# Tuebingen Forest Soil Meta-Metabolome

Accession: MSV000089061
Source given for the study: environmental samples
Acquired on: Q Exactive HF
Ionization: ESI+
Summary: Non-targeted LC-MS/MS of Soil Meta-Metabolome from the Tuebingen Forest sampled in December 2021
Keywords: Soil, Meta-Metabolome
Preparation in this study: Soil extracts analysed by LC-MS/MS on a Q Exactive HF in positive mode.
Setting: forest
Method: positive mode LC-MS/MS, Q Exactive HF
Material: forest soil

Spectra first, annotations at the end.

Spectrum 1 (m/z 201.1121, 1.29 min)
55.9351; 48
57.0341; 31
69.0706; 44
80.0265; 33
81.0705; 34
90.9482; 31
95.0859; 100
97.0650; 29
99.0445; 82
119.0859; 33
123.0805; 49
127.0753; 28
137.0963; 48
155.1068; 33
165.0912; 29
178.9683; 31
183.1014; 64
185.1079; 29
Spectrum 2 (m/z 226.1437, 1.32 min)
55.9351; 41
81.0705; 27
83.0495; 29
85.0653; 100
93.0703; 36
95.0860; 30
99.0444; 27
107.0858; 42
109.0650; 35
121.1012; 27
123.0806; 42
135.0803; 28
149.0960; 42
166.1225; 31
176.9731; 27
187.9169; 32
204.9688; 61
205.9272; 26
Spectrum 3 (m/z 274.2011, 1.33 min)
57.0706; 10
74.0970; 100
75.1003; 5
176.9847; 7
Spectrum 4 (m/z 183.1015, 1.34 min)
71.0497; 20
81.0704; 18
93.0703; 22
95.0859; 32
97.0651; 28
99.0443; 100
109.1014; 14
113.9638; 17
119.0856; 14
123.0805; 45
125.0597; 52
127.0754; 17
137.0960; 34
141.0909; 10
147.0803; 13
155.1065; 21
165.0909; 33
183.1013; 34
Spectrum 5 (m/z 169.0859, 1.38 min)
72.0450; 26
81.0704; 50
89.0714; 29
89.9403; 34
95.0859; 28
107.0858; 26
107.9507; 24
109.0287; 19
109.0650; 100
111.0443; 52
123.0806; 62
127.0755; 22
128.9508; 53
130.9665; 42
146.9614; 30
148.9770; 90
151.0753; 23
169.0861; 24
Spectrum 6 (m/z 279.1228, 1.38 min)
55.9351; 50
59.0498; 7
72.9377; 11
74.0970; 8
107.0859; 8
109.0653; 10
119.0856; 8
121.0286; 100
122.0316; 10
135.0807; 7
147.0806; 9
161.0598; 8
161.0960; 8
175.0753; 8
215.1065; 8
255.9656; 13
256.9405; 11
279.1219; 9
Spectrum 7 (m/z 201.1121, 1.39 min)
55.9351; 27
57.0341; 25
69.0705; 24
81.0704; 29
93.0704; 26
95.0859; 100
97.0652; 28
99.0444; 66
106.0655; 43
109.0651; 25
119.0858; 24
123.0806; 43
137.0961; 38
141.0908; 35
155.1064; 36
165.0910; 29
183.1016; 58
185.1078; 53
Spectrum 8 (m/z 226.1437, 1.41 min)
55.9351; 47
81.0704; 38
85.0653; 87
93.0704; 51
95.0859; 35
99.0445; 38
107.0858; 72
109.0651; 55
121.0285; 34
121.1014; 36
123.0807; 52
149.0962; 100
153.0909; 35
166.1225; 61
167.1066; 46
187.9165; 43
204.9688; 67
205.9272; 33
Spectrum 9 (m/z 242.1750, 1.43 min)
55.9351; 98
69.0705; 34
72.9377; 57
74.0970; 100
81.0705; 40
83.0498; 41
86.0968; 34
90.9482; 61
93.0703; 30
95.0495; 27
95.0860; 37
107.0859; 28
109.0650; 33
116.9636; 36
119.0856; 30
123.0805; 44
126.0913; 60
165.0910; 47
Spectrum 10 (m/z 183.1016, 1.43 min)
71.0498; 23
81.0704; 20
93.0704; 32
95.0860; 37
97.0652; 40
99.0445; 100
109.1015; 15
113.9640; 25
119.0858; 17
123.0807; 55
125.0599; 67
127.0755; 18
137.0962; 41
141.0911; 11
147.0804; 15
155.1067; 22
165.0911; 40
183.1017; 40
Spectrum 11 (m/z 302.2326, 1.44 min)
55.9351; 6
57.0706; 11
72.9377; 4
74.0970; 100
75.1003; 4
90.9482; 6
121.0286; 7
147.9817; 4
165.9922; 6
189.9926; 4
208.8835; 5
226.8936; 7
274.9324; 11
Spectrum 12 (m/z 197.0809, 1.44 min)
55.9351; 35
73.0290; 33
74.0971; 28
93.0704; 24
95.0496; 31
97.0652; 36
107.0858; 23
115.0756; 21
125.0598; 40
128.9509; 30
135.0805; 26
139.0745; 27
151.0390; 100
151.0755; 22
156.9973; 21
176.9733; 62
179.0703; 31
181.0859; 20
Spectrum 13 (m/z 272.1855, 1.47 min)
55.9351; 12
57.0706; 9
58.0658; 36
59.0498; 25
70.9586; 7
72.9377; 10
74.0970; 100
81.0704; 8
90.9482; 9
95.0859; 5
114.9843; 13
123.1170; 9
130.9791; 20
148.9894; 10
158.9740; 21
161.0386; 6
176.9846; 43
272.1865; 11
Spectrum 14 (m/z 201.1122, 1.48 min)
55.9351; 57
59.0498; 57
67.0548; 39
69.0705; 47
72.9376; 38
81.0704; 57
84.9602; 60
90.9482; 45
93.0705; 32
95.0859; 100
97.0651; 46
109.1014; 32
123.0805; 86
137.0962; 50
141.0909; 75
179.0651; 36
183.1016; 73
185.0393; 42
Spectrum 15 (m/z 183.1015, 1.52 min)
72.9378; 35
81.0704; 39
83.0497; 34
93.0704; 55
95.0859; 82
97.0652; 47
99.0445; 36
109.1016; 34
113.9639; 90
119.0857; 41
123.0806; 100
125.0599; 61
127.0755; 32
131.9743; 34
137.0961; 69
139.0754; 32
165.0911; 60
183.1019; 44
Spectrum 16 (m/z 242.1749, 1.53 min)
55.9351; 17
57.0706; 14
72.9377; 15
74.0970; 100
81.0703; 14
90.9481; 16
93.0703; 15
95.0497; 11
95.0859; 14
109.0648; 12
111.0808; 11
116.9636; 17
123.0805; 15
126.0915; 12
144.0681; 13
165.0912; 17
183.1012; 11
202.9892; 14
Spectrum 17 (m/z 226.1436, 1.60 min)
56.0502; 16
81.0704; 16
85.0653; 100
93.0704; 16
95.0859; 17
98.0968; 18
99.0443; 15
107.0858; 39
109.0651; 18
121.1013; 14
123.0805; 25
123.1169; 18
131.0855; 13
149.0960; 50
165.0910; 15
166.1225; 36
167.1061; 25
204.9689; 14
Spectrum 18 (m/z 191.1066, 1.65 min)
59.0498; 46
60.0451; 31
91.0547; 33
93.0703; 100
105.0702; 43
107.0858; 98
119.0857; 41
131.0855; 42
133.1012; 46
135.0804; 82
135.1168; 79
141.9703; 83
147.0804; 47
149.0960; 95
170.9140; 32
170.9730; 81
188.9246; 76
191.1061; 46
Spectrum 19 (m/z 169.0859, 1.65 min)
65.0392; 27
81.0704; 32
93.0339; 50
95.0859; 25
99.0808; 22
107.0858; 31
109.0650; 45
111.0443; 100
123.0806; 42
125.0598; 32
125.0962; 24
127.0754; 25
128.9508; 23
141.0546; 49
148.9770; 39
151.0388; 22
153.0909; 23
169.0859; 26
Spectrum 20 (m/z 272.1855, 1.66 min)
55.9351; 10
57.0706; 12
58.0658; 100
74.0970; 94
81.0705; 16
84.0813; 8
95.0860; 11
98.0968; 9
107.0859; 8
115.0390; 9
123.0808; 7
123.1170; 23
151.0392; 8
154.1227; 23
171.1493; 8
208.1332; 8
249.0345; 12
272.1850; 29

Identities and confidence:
1 (201.1121): Composition C10H17O4+; not identified further.
Annotated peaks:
57.0341: C3H5O+ loss of C7H12O3
69.0706: C5H9+ loss of C5H8O4
80.0265: C5H4O+•
81.0705: C6H9+ loss of C4H8O4
95.0859: C7H11+ loss of C3H6O4
97.0650: C6H9O+ loss of C4H8O3
99.0445: C5H7O2+ loss of C5H10O2
119.0859: C9H11+ loss of CH6O4
127.0753: C7H11O2+ loss of C3H6O2
137.0963: C9H13O+ loss of CH2O2 + H2O
155.1068: C9H15O2+ loss of CH2O2
165.0912: C10H13O2+ loss of 2 H2O
183.1014: C10H15O3+ loss of H2O
2 (226.1437): Composition C12H20NO3+; not identified further.
Annotated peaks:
81.0705: C6H9+ loss of C6H11NO3
83.0495: C5H7O+ loss of C7H13NO2
85.0653: C5H9O+ loss of C7H11NO2
93.0703: C7H9+ loss of C5H11NO3
95.0860: C7H11+ loss of C5H9NO3
99.0444: C5H7O2+ loss of C7H13NO
107.0858: C8H11+ loss of C4H9NO3
109.0650: C7H9O+ loss of C5H11NO2
166.1225: C10H16NO+ loss of C2H4O2
3 (274.2011): Composition C14H28NO4+; not identified further.
Annotated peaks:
57.0706: C4H9+
4 (183.1015): Composition C10H15O3+; not identified further.
Annotated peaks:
71.0497: C4H7O+ loss of C6H8O2
81.0704: C6H9+ loss of C4H6O3
93.0703: C7H9+ loss of C3H6O3
95.0859: C7H11+ loss of C3H4O3
97.0651: C6H9O+ loss of C4H6O2
99.0443: C5H7O2+ loss of C5H8O
109.1014: C8H13+ loss of C2H2O3
119.0856: C9H11+ loss of CH2O2 + H2O
125.0597: C7H9O2+ loss of C3H6O
127.0754: C7H11O2+ loss of C3H4O
137.0960: C9H13O+ loss of CH2O2
141.0909: C8H13O2+ loss of C2H2O
155.1065: C9H15O2+ loss of CO
165.0909: C10H13O2+ loss of H2O
183.1013: precursor
5 (169.0859): Composition C9H13O3+; not identified further.
Annotated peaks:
81.0704: C6H9+ loss of C3H4O3
95.0859: C7H11+ loss of C2H2O3
107.0858: C8H11+ loss of CH2O3
109.0287: C6H5O2+ loss of C3H8O
109.0650: C7H9O+ loss of C2H4O2
111.0443: C6H7O2+ loss of C3H6O
127.0755: C7H11O2+ loss of C2H2O
151.0753: C9H11O2+ loss of H2O
169.0861: precursor
6 (279.1228): Composition C15H19O5+; not identified further.
Annotated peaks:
59.0498: C3H7O+
107.0859: C8H11+ loss of C7H8O5
109.0653: C7H9O+ loss of C8H10O4
119.0856: C9H11+ loss of C6H8O5
121.0286: C7H5O2+ loss of C8H14O3
161.0598: C10H9O2+ loss of C5H10O3
161.0960: C11H13O+ loss of C4H6O4
175.0753: C11H11O2+ loss of C4H8O3
215.1065: C14H15O2+ loss of CH2O2 + H2O
279.1219: precursor
7 (201.1121): Composition C10H17O4+; not identified further.
Annotated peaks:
57.0341: C3H5O+ loss of C7H12O3
69.0705: C5H9+ loss of C5H8O4
81.0704: C6H9+ loss of C4H8O4
93.0704: C7H9+ loss of C3H8O4
95.0859: C7H11+ loss of C3H6O4
97.0652: C6H9O+ loss of C4H8O3
99.0444: C5H7O2+ loss of C5H10O2
109.0651: C7H9O+ loss of C3H8O3
119.0858: C9H11+ loss of CH6O4
137.0961: C9H13O+ loss of CH2O2 + H2O
141.0908: C8H13O2+ loss of C2H4O2
155.1064: C9H15O2+ loss of CH2O2
165.0910: C10H13O2+ loss of 2 H2O
183.1016: C10H15O3+ loss of H2O
8 (226.1437): Composition C12H20NO3+; not identified further.
Annotated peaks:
81.0704: C6H9+ loss of C6H11NO3
85.0653: C5H9O+ loss of C7H11NO2
93.0704: C7H9+ loss of C5H11NO3
95.0859: C7H11+ loss of C5H9NO3
99.0445: C5H7O2+ loss of C7H13NO
107.0858: C8H11+ loss of C4H9NO3
109.0651: C7H9O+ loss of C5H11NO2
121.0285: C7H5O2+ loss of C5H15NO
153.0909: C9H13O2+ loss of C3H7NO
166.1225: C10H16NO+ loss of C2H4O2
167.1066: C10H15O2+ loss of C2H5NO
9 (242.1750): Composition C13H24NO3+; not identified further.
Annotated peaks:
69.0705: C5H9+ loss of C8H15NO3
81.0705: C6H9+ loss of C7H15NO3
83.0498: C5H7O+ loss of C8H17NO2
93.0703: C7H9+ loss of C6H15NO3
95.0495: C6H7O+ loss of C7H17NO2
95.0860: C7H11+ loss of C6H13NO3
107.0859: C8H11+ loss of C5H13NO3
109.0650: C7H9O+ loss of C6H15NO2
119.0856: C9H11+ loss of C4H13NO3
165.0910: C10H13O2+ loss of C3H11NO
10 (183.1016): Composition C10H15O3+; not identified further.
Annotated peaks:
71.0498: C4H7O+ loss of C6H8O2
81.0704: C6H9+ loss of C4H6O3
93.0704: C7H9+ loss of C3H6O3
95.0860: C7H11+ loss of C3H4O3
97.0652: C6H9O+ loss of C4H6O2
99.0445: C5H7O2+ loss of C5H8O
109.1015: C8H13+ loss of C2H2O3
119.0858: C9H11+ loss of CH2O2 + H2O
125.0599: C7H9O2+ loss of C3H6O
127.0755: C7H11O2+ loss of C3H4O
137.0962: C9H13O+ loss of CH2O2
141.0911: C8H13O2+ loss of C2H2O
155.1067: C9H15O2+ loss of CO
165.0911: C10H13O2+ loss of H2O
183.1017: precursor
11 (302.2326): Composition C16H32NO4+; not identified further.
Annotated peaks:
57.0706: C4H9+
74.0970: C4H12N+
121.0286: C7H5O2+ loss of C9H27NO2
12 (197.0809): Composition C10H13O4+; not identified further.
Structure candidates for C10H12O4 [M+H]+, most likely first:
32% Cantharidin, CC12C(=O)OC(=O)C1(C)C1CCC2O1
68% none of these
Annotated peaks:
73.0290: C3H5O2+ loss of C7H8O2
93.0704: C7H9+ loss of C3H4O4
95.0496: C6H7O+ loss of C4H6O3
97.0652: C6H9O+ loss of C4H4O3
107.0858: C8H11+ loss of C2H2O4
115.0756: C6H11O2+ loss of C4H2O2
125.0598: C7H9O2+ loss of C3H4O2
151.0390: C8H7O3+ loss of C2H6O
151.0755: C9H11O2+ loss of CH2O2
179.0703: C10H11O3+ loss of H2O
13 (272.1855): Composition C14H26NO4+; not identified further.
Annotated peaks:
57.0706: C4H9+
58.0658: C3H8N+
59.0498: C3H7O+
74.0970: C4H12N+ loss of C10H14O4
81.0704: C6H9+ loss of C8H17NO4
95.0859: C7H11+ loss of C7H15NO4
123.1170: C9H15+ loss of C5H11NO4
272.1865: precursor
14 (201.1122): Composition C10H17O4+; not identified further.
Annotated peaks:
59.0498: C3H7O+ loss of C7H10O3
67.0548: C5H7+ loss of C5H10O4
69.0705: C5H9+ loss of C5H8O4
81.0704: C6H9+ loss of C4H8O4
93.0705: C7H9+ loss of C3H8O4
95.0859: C7H11+ loss of C3H6O4
97.0651: C6H9O+ loss of C4H8O3
109.1014: C8H13+ loss of C2H4O4
137.0962: C9H13O+ loss of CH2O2 + H2O
141.0909: C8H13O2+ loss of C2H4O2
183.1016: C10H15O3+ loss of H2O
15 (183.1015): Composition C10H15O3+; not identified further.
Annotated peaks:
81.0704: C6H9+ loss of C4H6O3
83.0497: C5H7O+ loss of C5H8O2
93.0704: C7H9+ loss of C3H6O3
95.0859: C7H11+ loss of C3H4O3
97.0652: C6H9O+ loss of C4H6O2
99.0445: C5H7O2+ loss of C5H8O
109.1016: C8H13+ loss of C2H2O3
119.0857: C9H11+ loss of CH2O2 + H2O
125.0599: C7H9O2+ loss of C3H6O
127.0755: C7H11O2+ loss of C3H4O
137.0961: C9H13O+ loss of CH2O2
139.0754: C8H11O2+ loss of C2H4O
165.0911: C10H13O2+ loss of H2O
183.1019: precursor
16 (242.1749): Composition C13H24NO3+; not identified further.
Annotated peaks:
57.0706: C4H9+ loss of C9H15NO3
81.0703: C6H9+ loss of C7H15NO3
93.0703: C7H9+ loss of C6H15NO3
95.0497: C6H7O+ loss of C7H17NO2
95.0859: C7H11+ loss of C6H13NO3
109.0648: C7H9O+ loss of C6H15NO2
111.0808: C7H11O+ loss of C6H13NO2
165.0912: C10H13O2+ loss of C3H11NO
183.1012: C10H15O3+ loss of C3H9N
17 (226.1436): Composition C12H20NO3+; not identified further.
Annotated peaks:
81.0704: C6H9+ loss of C6H11NO3
85.0653: C5H9O+ loss of C7H11NO2
93.0704: C7H9+ loss of C5H11NO3
95.0859: C7H11+ loss of C5H9NO3
99.0443: C5H7O2+ loss of C7H13NO
107.0858: C8H11+ loss of C4H9NO3
109.0651: C7H9O+ loss of C5H11NO2
123.1169: C9H15+ loss of C3H5NO3
165.0910: C10H13O2+ loss of C2H7NO
166.1225: C10H16NO+ loss of C2H4O2
167.1061: C10H15O2+ loss of C2H5NO
18 (191.1066): Composition C12H15O2+; not identified further.
Annotated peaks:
59.0498: C3H7O+ loss of C9H8O
91.0547: C7H7+ loss of C5H8O2
93.0703: C7H9+ loss of C5H6O2
105.0702: C8H9+ loss of C4H6O2
107.0858: C8H11+ loss of C4H4O2
119.0857: C9H11+ loss of C3H4O2
135.1168: C10H15+ loss of C2O2
191.1061: precursor
19 (169.0859): Composition C9H13O3+; not identified further.
Annotated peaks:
65.0392: C5H5+ loss of C4H8O3
81.0704: C6H9+ loss of C3H4O3
93.0339: C6H5O+ loss of C3H8O2
95.0859: C7H11+ loss of C2H2O3
99.0808: C6H11O+ loss of C3H2O2
107.0858: C8H11+ loss of CH2O3
109.0650: C7H9O+ loss of C2H4O2
111.0443: C6H7O2+ loss of C3H6O
125.0598: C7H9O2+ loss of C2H4O
125.0962: C8H13O+ loss of CO2
127.0754: C7H11O2+ loss of C2H2O
141.0546: C7H9O3+ loss of C2H4
169.0859: precursor
20 (272.1855): Composition C14H26NO4+; not identified further.
Annotated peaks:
57.0706: C4H9+
58.0658: C3H8N+
74.0970: C4H12N+ loss of C10H14O4
81.0705: C6H9+ loss of C8H17NO4
84.0813: C5H10N+ loss of C9H16O4
95.0860: C7H11+ loss of C7H15NO4
98.0968: C6H12N+ loss of C8H14O4
107.0859: C8H11+ loss of C6H15NO4
115.0390: C5H7O3+ loss of C9H19NO
123.1170: C9H15+ loss of C5H11NO4
154.1227: C9H16NO+ loss of C5H10O3
208.1332: C12H18NO2+ loss of C2H8O2
272.1850: precursor
